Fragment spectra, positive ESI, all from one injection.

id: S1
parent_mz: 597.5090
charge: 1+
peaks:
  147.1160: 228
  149.1312: 106
  151.1111: 156  # C10H15O+
  153.1277: 97  # C10H17O+
  161.1317: 187
  163.1474: 192
  165.1266: 257  # C11H17O+
  167.1429: 109  # C11H19O+
  175.1493: 223
  179.1432: 207  # C12H19O+
  179.1791: 168  # C13H23+
  181.1569: 109
  189.1632: 158  # C14H21+
  193.1583: 86  # C13H21O+
  207.1726: 159
  221.2244: 149
  245.2258: 693  # C18H29+
  246.2300: 122
  263.2370: 999  # C18H31O+
  264.2398: 261
  281.2471: 461  # C18H33O2+
  282.2517: 103
-> Ion formula C36H69O6+; adduct and structure open. Class: Fatty Acyls. Observed at 171 s.

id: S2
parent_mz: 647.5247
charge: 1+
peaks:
  147.1160: 193
  163.1475: 165
  201.1638: 115  # C15H21+
  245.1735: 129  # C13H25O4+
  249.1808: 157
  289.2158: 419  # C19H29O2+
  290.2187: 104
  291.2305: 151  # C19H31O2+
  299.2371: 129  # C21H31O+
  313.2539: 153
  317.2494: 245
  327.2307: 506  # C22H31O2+
  329.2496: 116
  331.2597: 236
  337.2560: 175
  345.2419: 999  # C22H33O3+
  346.2463: 129
  347.2541: 215
  355.2635: 209  # C24H35O2+
  363.2523: 228  # C22H35O4+
  611.5041: 154  # C40H67O4+ (2 H2O lost)
  645.4647: 194
-> Ion formula C40H71O6+; adduct and structure open. Observed at 352 s.

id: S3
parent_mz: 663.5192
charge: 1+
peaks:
  159.1165: 69
  199.1479: 51  # C15H19+
  209.1324: 77  # C16H17+
  211.1469: 57
  213.1641: 89  # C16H21+
  227.1429: 93  # C16H19O+
  227.1786: 60  # C17H23+
  241.1951: 37
  319.2417: 167  # C24H31+
  320.2451: 48
  335.2378: 87
  337.2531: 438  # C24H33O+
  338.2570: 141
  355.2636: 89  # C24H35O2+
  381.2209: 37
  591.4794: 124
  592.4824: 83
  609.4872: 999  # C40H65O4+ (3 H2O lost)
  610.4924: 426
  611.4951: 104
  627.4969: 85  # C40H67O5+ (2 H2O lost)
  628.5021: 47
-> Ion C40H71O7+, likely [M+H]+ of C40H70O7; structure open. Class: Steroids and steroid derivatives. Observed at 299 s.
Candidates for C40H70O7 [M+H]+, with the chance of each: CC(CCC(=O)O)C1CCC2C3C(O)CC4CC(O)CC(CCCCCCCCCCCCCCCC(=O)O)C4(C)C3CC(O)C12C 11%; CC(CCC(=O)OCCCCCCCCCCCCCCCC(=O)O)C1CCC2C3C(O)CC4CC(O)CCC4(C)C3CC(O)C12C (in silico) 9%; none of these 80%

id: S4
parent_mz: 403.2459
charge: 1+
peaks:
  187.0753: 9
  247.0826: 15
  273.1387: 7
  279.1571: 286  # C14H24NaO4+
  280.1597: 67
  347.2573: 9
  357.2100: 7
  385.2337: 11
  401.2292: 29
  403.2461: 999  # precursor
-> Ion C22H36NaO5+, likely [M+Na]+ of C22H36O5; structure open. Observed at 141 s.
Candidates for C22H36O5 [M+Na]+, with the chance of each: Limaprost, CCCCC(C)CC(O)C=CC1C(O)CC(=O)C1CCCCC=CC(=O)O 30%; CCCCCC(O)C=CC1C(CC=CCCCC(=O)O)C(=O)C(C)(C)C1O 4%; 16,16-dimethyl Prostaglandin E2, CCCCC(C)(C)C(O)C=CC1C(O)CC(=O)C1CC=CCCCC(=O)O 4%; none of these 62%

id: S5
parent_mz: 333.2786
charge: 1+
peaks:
  145.1013: 265
  146.1024: 75
  147.1165: 999
  148.1187: 67
  149.0964: 66  # C10H13O+
  149.1315: 871
  150.1339: 73
  151.1108: 57  # C10H15O+
  157.1006: 78  # C12H13+
  159.1156: 173
  161.1322: 309
  163.1445: 173
  164.1530: 51
  173.1322: 50  # C13H17+
  175.1493: 48
  259.2000: 73
  263.1914: 48
  291.2241: 62
  313.2549: 80
  315.2649: 76
  331.2643: 553
  333.2798: 492  # precursor
-> Ion formula C22H37O2+; adduct and structure open. Observed at 219 s.

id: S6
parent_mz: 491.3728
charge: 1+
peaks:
  145.1004: 82
  147.1176: 69
  159.1132: 46
  161.1329: 91
  210.1873: 161
  245.1852: 55
  259.2113: 38
  263.2043: 43
  275.2375: 999  # C19H31O+
  276.2398: 285
  331.2638: 228
  332.2736: 41
-> Ion formula C30H51O5+; adduct and structure open. Observed at 314 s.

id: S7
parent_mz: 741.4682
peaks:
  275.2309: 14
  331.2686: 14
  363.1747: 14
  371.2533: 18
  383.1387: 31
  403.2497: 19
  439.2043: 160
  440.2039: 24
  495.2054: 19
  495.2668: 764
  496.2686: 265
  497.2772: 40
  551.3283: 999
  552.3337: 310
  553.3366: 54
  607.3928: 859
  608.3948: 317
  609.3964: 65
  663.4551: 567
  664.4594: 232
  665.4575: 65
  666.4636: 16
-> No annotation. Observed at 465 s.

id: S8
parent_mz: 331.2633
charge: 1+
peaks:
  145.1007: 530
  146.1033: 58
  147.1167: 567
  148.1213: 95
  149.0964: 263  # C10H13O+
  149.1320: 195
  157.0997: 58
  159.1180: 202
  161.1325: 372
  162.1337: 67
  163.1106: 85  # C11H15O+
  163.1485: 75
  173.1338: 177
  175.1438: 80
  177.1643: 64  # C13H21+
  187.1487: 99  # C14H19+
  191.1436: 72  # C13H19O+
  285.2592: 120
  303.2698: 212
  313.2528: 323  # C22H33O+ (H2O lost)
  314.2617: 110
  331.2637: 999  # precursor
-> Ion formula C22H35O2+; adduct and structure open. Observed at 228 s.

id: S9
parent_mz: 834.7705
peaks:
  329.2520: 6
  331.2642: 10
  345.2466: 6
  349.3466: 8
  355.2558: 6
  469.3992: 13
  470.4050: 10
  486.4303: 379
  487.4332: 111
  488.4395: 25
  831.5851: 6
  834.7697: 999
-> Unknown. Observed at 418 s.

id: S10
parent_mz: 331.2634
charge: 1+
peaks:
  145.1008: 379
  146.1094: 49
  147.1168: 999
  148.1211: 96
  149.1309: 194
  157.1014: 64  # C12H13+
  159.1170: 178
  160.1195: 40
  161.1317: 373
  163.1146: 39
  163.1482: 44
  171.1167: 45  # C13H15+
  173.1332: 82  # C13H17+
  175.1462: 82
  177.1653: 39
  189.1638: 42  # C14H21+
  201.1684: 34
  273.2193: 47
  275.2370: 31
  303.2656: 36
  313.2543: 164
  331.2627: 799  # precursor
-> Ion formula C22H35O2+; adduct and structure open. Observed at 222 s.

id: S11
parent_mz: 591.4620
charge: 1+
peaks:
  147.1165: 148
  149.1323: 111
  159.1171: 64
  161.1306: 117
  163.1483: 171
  175.1480: 123  # C13H19+
  181.1187: 67
  181.1603: 84
  193.1222: 65  # C12H17O2+
  195.1355: 122
  199.1686: 73  # C12H23O2+
  201.1610: 90
  203.1786: 65  # C15H23+
  207.1393: 68
  257.2281: 78
  275.1989: 123
  329.2455: 186
  331.2648: 83
  339.2666: 77
  357.2780: 999  # C24H37O2+
  358.2820: 247
  589.4258: 91
-> Ion formula C36H63O6+; adduct and structure open. Observed at 309 s.

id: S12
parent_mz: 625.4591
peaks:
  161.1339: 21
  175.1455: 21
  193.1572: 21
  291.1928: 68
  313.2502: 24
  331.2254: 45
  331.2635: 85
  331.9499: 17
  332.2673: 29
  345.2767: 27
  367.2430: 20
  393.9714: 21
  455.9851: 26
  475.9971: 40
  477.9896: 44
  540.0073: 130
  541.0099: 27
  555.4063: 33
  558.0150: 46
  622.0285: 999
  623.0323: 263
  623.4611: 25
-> Unknown. Observed at 390 s.

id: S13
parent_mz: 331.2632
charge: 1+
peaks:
  145.1015: 522
  146.1035: 58
  147.0818: 86
  147.1164: 999
  148.1200: 120
  149.0950: 71  # C10H13O+
  149.1322: 155
  155.0920: 52
  159.1168: 284
  160.1206: 61
  161.0976: 49
  161.1319: 413
  163.1075: 50
  163.1491: 81
  171.1158: 48  # C13H15+
  173.1329: 66  # C13H17+
  175.1466: 97
  189.1630: 52  # C14H21+
  313.2541: 134
  331.2647: 948  # precursor
-> Ion formula C22H35O2+; adduct and structure open. Observed at 225 s.

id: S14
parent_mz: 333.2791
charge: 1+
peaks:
  145.1005: 57
  147.1165: 383
  148.1188: 42
  149.1322: 999
  150.1341: 78
  151.1118: 49  # C10H15O+
  159.1183: 122
  161.1320: 131
  163.1474: 219
  171.1231: 44
  173.1341: 80
  175.1455: 40
  177.1275: 41  # C12H17O+
  177.1623: 58
  209.1535: 36
  251.2041: 38
  291.2304: 86
  331.2113: 36
  331.2619: 162
  333.2794: 447  # precursor
-> Ion formula C22H37O2+; adduct and structure open. Observed at 339 s.

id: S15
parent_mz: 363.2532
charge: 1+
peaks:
  145.1006: 302
  147.0803: 196  # C10H11O+
  147.1170: 123
  149.0592: 116  # C9H9O2+
  149.0953: 170  # C10H13O+
  159.0800: 380  # C11H11O+
  159.1155: 113
  161.0959: 125  # C11H13O+
  163.0747: 120  # C10H11O2+
  163.1470: 141
  245.1894: 142  # C17H25O+
  261.2199: 192
  275.2006: 174  # C18H27O2+ (C4H8O2 lost)
  289.2167: 999  # C19H29O2+ (C3H6O2 lost)
  290.2192: 172
  317.2460: 189
  327.2297: 189
  329.2481: 193
  345.2431: 896
  346.2464: 212
  347.2558: 118
  363.2520: 190  # precursor
-> Ion formula C22H35O4+; adduct and structure open. Observed at 145 s.

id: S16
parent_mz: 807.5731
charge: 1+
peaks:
  175.1471: 19
  237.1861: 22
  267.1945: 19
  283.1921: 18
  329.2495: 20
  345.2422: 26
  347.2585: 32
  357.2810: 180
  358.2835: 71
  359.2247: 47
  361.2337: 20
  377.2359: 38
  387.2472: 24
  395.2462: 32
  405.2627: 41  # C24H37O5+
  415.2820: 999  # C24H40NaO4+
  416.2854: 226
  417.2227: 83
  419.2393: 43  # C22H36NaO6+
  433.2915: 289  # C24H42NaO5+
  434.2954: 56
  449.2541: 20
-> Ion formula C48H80NaO8+; adduct and structure open. Class: Steroids and steroid derivatives. Observed at 111 s.

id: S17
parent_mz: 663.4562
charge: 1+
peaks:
  153.1296: 40
  331.2682: 39
  363.1773: 46
  383.1367: 88
  439.2013: 204
  440.2061: 76
  441.2073: 50
  495.2654: 999  # C30H40O4P+
  496.2701: 336
  497.2684: 66
  551.3304: 484
  552.3313: 221
  553.3304: 60
  607.3844: 228
  608.3986: 119  # C38H57O4P+•
  661.3947: 39
  661.4706: 70
  663.4609: 434
-> Tris(2,4-di-tert-butylphenyl)phosphate, C42H63O4P, [M+H]+, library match (level 2). SMILES CC(C)(C)c1ccc(OP(=O)(Oc2ccc(C(C)(C)C)cc2C(C)(C)C)Oc2ccc(C(C)(C)C)cc2C(C)(C)C)c(C(C)(C)C)c1. Compound class: Organic phosphoric acids and derivatives. Observed at 467 s.

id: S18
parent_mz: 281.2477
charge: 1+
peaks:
  147.1162: 999
  148.1197: 103
  149.1317: 464
  151.1116: 277  # C10H15O+
  151.1472: 152  # C11H19+
  153.1269: 67  # C10H17O+
  161.1314: 736
  162.1335: 67
  163.1474: 354
  165.1267: 217  # C11H17O+
  165.1633: 85  # C12H21+
  167.1416: 81
  175.1480: 415
  179.1427: 150  # C12H19O+
  189.1641: 182
  193.1582: 106  # C13H21O+ (C5H12O lost)
  203.1794: 100  # C15H23+ (C3H10O2 lost)
  219.2097: 167  # C16H27+ (C2H6O2 lost)
  221.2264: 95  # C16H29+ (C2H4O2 lost)
  245.2266: 402  # C18H29+ (2 H2O lost)
  246.2301: 84
  263.2374: 199  # C18H31O+ (H2O lost)
-> Ion C18H33O2+, likely [M+H]+ of C18H32O2; structure open. Observed at 167 s.

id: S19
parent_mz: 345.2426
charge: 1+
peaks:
  145.1004: 146
  147.0804: 153  # C10H11O+
  147.1166: 83
  157.0996: 80
  159.0801: 999  # C11H11O+
  159.1159: 67
  160.0836: 153
  161.0955: 166  # C11H13O+
  171.1154: 63
  173.0968: 85  # C12H13O+
  177.0912: 79  # C11H13O2+
  245.1893: 125  # C17H25O+
  251.0457: 74
  261.2202: 69  # C18H29O+ (C4H4O2 lost)
  271.2057: 94  # C19H27O+ (C3H6O2 lost)
  289.2165: 246  # C19H29O2+ (C3H4O lost)
  299.2340: 61
  317.2456: 64
  327.0775: 247
  327.2304: 227
  329.2472: 91
  345.2418: 544  # precursor
-> Ion formula C22H33O3+; adduct and structure open. Observed at 147 s.

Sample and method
Acquired on: maXis
Method: LC-MS/MS, maXis Q-ToF, positive mode
Material: synthetic acyl ester mixture with fatty acid C22:3
Run type: standard
Project: Synthetic mixtures of acyl esters
MassIVE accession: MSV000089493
